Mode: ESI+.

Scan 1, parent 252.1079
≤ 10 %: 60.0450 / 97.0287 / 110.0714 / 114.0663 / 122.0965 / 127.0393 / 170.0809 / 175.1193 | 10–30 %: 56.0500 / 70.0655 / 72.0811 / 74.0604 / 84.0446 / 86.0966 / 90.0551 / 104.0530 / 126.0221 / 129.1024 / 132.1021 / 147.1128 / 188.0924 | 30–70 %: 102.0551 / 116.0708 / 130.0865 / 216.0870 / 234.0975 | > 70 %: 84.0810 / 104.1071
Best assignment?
C9H18NO7+; most likely C9H17NO7 as [M+H]+. No structure assigned. Elutes at 19 s.
Candidates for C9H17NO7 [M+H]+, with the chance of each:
- CC(NC(C=O)C(O)C(O)C(O)CO)C(=O)O, p=0.07
- CC(OC(C(N)C=O)C(O)C(O)CO)C(=O)O, p=0.05
- not listed, p=0.88
Peak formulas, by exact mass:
- 234.0975: C9H16NO6+
- 216.0870: C9H14NO5+
- 188.0924: C8H14NO4+
- 170.0809: C8H12NO3+
- 132.1021: C6H14NO2+
- 130.0865: C6H12NO2+
- 127.0393: C6H7O3+
- 122.0965: C8H12N+
- 116.0708: C5H10NO2+
- 104.1071: C5H14NO+
- 102.0551: C4H8NO2+
- 97.0287: C5H5O2+
- 90.0551: C3H8NO2+
- 86.0966: C5H12N+
- 84.0810: C5H10N+
- 84.0446: C4H6NO+
- 74.0604: C3H8NO+
- 72.0811: C4H10N+
- 70.0655: C4H8N+
- 60.0450: C2H6NO+
- 56.0500: C3H6N+

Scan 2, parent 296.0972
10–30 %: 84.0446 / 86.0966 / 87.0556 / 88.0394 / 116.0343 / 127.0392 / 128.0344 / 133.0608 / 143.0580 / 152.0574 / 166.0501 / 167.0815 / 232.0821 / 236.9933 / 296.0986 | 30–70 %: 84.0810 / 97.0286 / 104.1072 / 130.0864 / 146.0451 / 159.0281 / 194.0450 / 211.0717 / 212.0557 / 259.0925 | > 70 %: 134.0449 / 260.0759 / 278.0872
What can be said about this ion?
C10H18NO9+; most likely C10H17NO9 as [M+H]+. No structure assigned. Likely class: Carboxylic acids and derivatives. Elutes at 19 s.
Candidates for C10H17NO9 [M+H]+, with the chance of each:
- O=C(O)CC(NCC1(O)OC(CO)C(O)C1O)C(=O)O, p=0.11
- O=C(O)CC(NCC(=O)C(O)C(O)C(O)CO)C(=O)O, p=0.05
- not listed, p=0.84
Peak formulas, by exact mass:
- 296.0986: C10H18NO9+ precursor
- 278.0872: C10H16NO8+
- 260.0759: C10H14NO7+
- 232.0821: C9H14NO6+
- 212.0557: C9H10NO5+
- 194.0450: C9H8NO4+
- 166.0501: C8H8NO3+
- 159.0281: C6H7O5+
- 146.0451: C5H8NO4+
- 134.0449: C4H8NO4+
- 130.0864: C6H12NO2+
- 128.0344: C5H6NO3+
- 127.0392: C6H7O3+
- 116.0343: C4H6NO3+
- 104.1072: C5H14NO+
- 97.0286: C5H5O2+
- 88.0394: C3H6NO2+
- 86.0966: C5H12N+
- 84.0810: C5H10N+
- 84.0446: C4H6NO+

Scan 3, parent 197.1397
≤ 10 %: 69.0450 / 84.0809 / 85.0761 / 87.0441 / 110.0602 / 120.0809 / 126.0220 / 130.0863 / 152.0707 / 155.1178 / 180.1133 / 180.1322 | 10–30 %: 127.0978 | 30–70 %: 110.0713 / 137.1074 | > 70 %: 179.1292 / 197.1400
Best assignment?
The ion is C9H17N4O+. Elutes at 23 s.
Peak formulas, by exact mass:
- 197.1400: C9H17N4O+ precursor
- 179.1292: C9H15N4+
- 137.1074: C8H13N2+
- 127.0978: C5H11N4+
- 120.0809: C8H10N+
- 110.0713: C5H8N3+
- 110.0602: C6H8NO+
- 84.0809: C5H10N+
- 69.0450: C3H5N2+

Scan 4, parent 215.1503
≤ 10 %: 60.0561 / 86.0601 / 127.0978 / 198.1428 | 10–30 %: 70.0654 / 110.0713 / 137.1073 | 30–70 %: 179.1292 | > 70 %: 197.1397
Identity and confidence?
C9H19N4O2+; most likely C9H18N4O2 as [M+H]+. No structure assigned. Elutes at 24 s.
Candidates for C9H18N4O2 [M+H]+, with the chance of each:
- CCCC(=O)NC(C=O)CCN=C(N)N (in silico), p=0.12
- CC=CNC(CCCN=C(N)N)C(=O)O, p=0.04
- not listed, p=0.84
Peak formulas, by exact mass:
- 197.1397: C9H17N4O+
- 179.1292: C9H15N4+
- 137.1073: C8H13N2+
- 127.0978: C5H11N4+
- 110.0713: C5H8N3+
- 86.0601: C4H8NO+
- 70.0654: C4H8N+

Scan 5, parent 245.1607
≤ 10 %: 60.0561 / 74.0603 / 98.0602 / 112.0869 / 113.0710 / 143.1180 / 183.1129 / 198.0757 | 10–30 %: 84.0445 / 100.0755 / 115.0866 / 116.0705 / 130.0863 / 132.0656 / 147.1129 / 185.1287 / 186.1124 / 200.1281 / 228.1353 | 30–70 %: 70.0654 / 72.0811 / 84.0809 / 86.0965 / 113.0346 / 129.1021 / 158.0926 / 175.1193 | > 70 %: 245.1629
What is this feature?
Unassigned. Elutes at 25 s.

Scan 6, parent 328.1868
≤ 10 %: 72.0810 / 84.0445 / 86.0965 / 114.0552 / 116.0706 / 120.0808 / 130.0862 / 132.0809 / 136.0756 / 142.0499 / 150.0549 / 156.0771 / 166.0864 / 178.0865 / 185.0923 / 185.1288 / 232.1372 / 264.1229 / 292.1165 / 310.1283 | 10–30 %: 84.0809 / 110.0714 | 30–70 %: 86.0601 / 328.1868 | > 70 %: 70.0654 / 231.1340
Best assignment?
C15H26N3O5+; most likely C15H25N3O5 as [M+H]+. No structure assigned. Likely class: Carboxylic acids and derivatives. Elutes at 26 s.
Candidates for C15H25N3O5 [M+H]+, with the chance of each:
- CC(C)C(NC(=O)C1CC(O)CN1C(=O)C1CCCN1)C(=O)O (in silico), p=0.20
- not listed, p=0.80
Peak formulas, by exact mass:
- 328.1868: C15H26N3O5+ precursor
- 264.1229: C14H18NO4+
- 231.1340: C10H19N2O4+
- 185.1288: C9H17N2O2+
- 185.0923: C8H13N2O3+
- 166.0864: C9H12NO2+
- 156.0771: C6H10N3O2+
- 142.0499: C6H8NO3+
- 136.0756: C8H10NO+
- 132.0809: C9H10N+
- 130.0862: C6H12NO2+
- 120.0808: C8H10N+
- 116.0706: C5H10NO2+
- 114.0552: C5H8NO2+
- 110.0714: C5H8N3+
- 86.0965: C5H12N+
- 86.0601: C4H8NO+
- 84.0809: C5H10N+
- 84.0445: C4H6NO+
- 72.0810: C4H10N+
- 70.0654: C4H8N+

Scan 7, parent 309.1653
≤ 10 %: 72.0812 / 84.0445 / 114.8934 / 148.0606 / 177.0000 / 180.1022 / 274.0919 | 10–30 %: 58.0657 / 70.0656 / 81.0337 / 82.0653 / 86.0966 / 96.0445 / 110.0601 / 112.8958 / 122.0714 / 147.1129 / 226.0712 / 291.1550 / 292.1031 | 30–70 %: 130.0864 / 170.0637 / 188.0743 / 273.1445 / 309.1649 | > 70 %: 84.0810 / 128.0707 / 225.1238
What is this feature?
Level 3: C12H24N2O7 | [M+H]+ | fructosyl-lysine or isomer | NC(CCCCNCC(=O)C(O)C(O)C(O)CO)C(=O)O. Class: Carboxylic acids and derivatives. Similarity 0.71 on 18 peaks. Elutes at 15 s.
Peak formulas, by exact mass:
- 309.1649: C12H25N2O7+ precursor
- 291.1550: C12H23N2O6+
- 273.1445: C12H21N2O5+
- 225.1238: C11H17N2O3+
- 180.1022: C10H14NO2+
- 147.1129: C6H15N2O2+
- 130.0864: C6H12NO2+
- 128.0707: C6H10NO2+
- 110.0601: C6H8NO+
- 96.0445: C5H6NO+
- 86.0966: C5H12N+
- 84.0810: C5H10N+
- 82.0653: C5H8N+
- 81.0337: C5H5O+

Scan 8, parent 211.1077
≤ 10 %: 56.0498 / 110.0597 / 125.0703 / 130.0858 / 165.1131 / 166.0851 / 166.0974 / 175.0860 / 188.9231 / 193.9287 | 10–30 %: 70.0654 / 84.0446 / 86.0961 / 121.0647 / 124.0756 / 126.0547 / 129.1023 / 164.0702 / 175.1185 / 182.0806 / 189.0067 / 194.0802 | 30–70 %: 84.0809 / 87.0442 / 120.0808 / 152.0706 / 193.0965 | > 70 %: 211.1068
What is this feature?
The ion is C10H15N2O3+. Elutes at 26 s.
Peak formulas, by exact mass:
- 211.1068: C10H15N2O3+ precursor
- 193.0965: C10H13N2O2+
- 182.0806: C9H12NO3+
- 175.0860: C10H11N2O+
- 164.0702: C9H10NO2+
- 152.0706: C8H10NO2+
- 130.0858: C6H12NO2+
- 129.1023: C6H13N2O+
- 126.0547: C6H8NO2+
- 125.0703: C6H9N2O+
- 124.0756: C7H10NO+
- 121.0647: C8H9O+
- 120.0808: C8H10N+
- 110.0597: C6H8NO+
- 87.0442: C4H7O2+
- 86.0961: C5H12N+
- 84.0809: C5H10N+
- 84.0446: C4H6NO+
- 70.0654: C4H8N+
- 56.0498: C3H6N+
